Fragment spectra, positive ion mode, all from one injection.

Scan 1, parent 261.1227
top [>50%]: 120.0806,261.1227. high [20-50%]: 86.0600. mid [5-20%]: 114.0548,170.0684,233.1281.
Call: C14H16N2O3, [M+H]+: cyclo(Phe-4-Hyp) or an isomer (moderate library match). O=C1NC(Cc2ccccc2)C(=O)N2CC(O)CC12 Ambiguous: cyclo(-L-Phe-D-6-Hyp) (O=C1C(Cc2ccccc2)NC(=O)C2(O)CCCN12) fits too. (Organic acids and derivatives > Carboxylic acids and derivatives). Retention time: 1.9 min.
Peaks: 261.1227 = precursor; 233.1281 = C13H17N2O2+ (CO lost); 120.0806 = C8H10N+ (C6H7NO3 lost); 114.0548 = C5H8NO2+ (C9H9NO lost)

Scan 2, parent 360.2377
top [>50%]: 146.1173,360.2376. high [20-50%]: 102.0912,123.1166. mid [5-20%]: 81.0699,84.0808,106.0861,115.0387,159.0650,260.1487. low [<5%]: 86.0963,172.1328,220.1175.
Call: C18H34NO6+; most likely C18H33NO6 as [M+H]+. No structure assigned. Retention time: 1.9 min.
Possible structures for C18H33NO6 [M+H]+ (probability): COC(=O)CCC(=O)OC1CC(C)(C)N(OCC(C)(C)O)C(C)(C)C1, p=4%; CC(C)(O)CON1C(C)(C)CC(OC(=O)CCCC(=O)O)CC1(C)C, p=3%; CC1(C)CC(O)CC(C)(C)N1CCOCCOC(=O)CCCC(=O)O (in silico), p=3%; none of these, p=90%
Peaks: 360.2376 = precursor; 260.1487 = C12H22NO5+ (C6H12O lost); 172.1328 = C9H18NO2+ (C9H16O4 lost); 159.0650 = C7H11O4+; 146.1173 = C7H16NO2+; 123.1166 = C9H15+; 115.0387 = C5H7O3+; 106.0861 = C4H12NO2+; 102.0912 = C5H12NO+; 84.0808 = C5H10N+; 81.0699 = C6H9+

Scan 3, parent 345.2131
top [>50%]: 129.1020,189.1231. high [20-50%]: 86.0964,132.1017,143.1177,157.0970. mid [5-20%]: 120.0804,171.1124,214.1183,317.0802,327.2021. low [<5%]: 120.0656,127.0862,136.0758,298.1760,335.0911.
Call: C15H29N4O5+; most likely C15H28N4O5 as [M+H]+. No structure assigned. Likely class: Polypeptides. Retention time: 1.9 min.
Peaks: 327.2021 = C15H27N4O4+ (H2O lost); 298.1760 = C14H24N3O4+ (CH5NO lost); 214.1183 = C9H16N3O3+ (C6H13NO2 lost); 189.1231 = C8H17N2O3+ (C7H12N2O2 lost); 171.1124 = C8H15N2O2+ (C7H14N2O3 lost); 157.0970 = C7H13N2O2+ (C8H16N2O3 lost); 143.1177 = C7H15N2O+; 132.1017 = C6H14NO2+; 129.1020 = C6H13N2O+; 127.0862 = C6H11N2O+; 120.0804 = C8H10N+; 120.0656 = C4H10NO3+; 86.0964 = C5H12N+

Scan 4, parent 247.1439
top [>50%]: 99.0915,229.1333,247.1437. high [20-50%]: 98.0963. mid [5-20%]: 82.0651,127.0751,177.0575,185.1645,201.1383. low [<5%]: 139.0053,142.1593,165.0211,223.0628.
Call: Composition C14H19N2O2+; not identified further. Retention time: 2.0 min.
Peaks: 247.1437 = precursor; 229.1333 = C14H17N2O+ (H2O lost); 201.1383 = C13H17N2+ (CH2O2 lost); 127.0751 = C7H11O2+ (C7H8N2 lost); 99.0915 = C5H11N2+ (C9H8O2 lost); 98.0963 = C6H12N+ (C8H7NO2 lost); 82.0651 = C5H8N+ (C9H11NO2 lost)

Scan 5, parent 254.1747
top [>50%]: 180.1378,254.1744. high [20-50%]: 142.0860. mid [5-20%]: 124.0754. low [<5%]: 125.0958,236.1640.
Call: C14H24NO3+; most likely C14H23NO3 as [M+H]+. No structure assigned. Likely class: Carboxylic acids and derivatives. Retention time: 2.0 min.
Possible structures for C14H23NO3 [M+H]+ (probability): CCOC(=O)CN=C1CC2CC(C1(C)O)C2(C)C, p=46%; none of these, p=54%
Peaks: 254.1744 = precursor; 236.1640 = C14H22NO2+ (H2O lost); 180.1378 = C11H18NO+ (C3H6O2 lost); 142.0860 = C7H12NO2+ (C7H12O lost); 124.0754 = C7H10NO+ (C7H14O2 lost)

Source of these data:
Organism: Homo sapiens
Instrument: Q Exactive
Study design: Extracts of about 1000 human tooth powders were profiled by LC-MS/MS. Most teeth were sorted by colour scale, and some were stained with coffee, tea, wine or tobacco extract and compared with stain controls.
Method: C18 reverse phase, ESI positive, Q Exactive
Clinical group: no disease reported
Extract: methanol-water (1:1)
Material: tooth powder
Title: phase2 1000 teeth
Keywords: Teeth, Stains
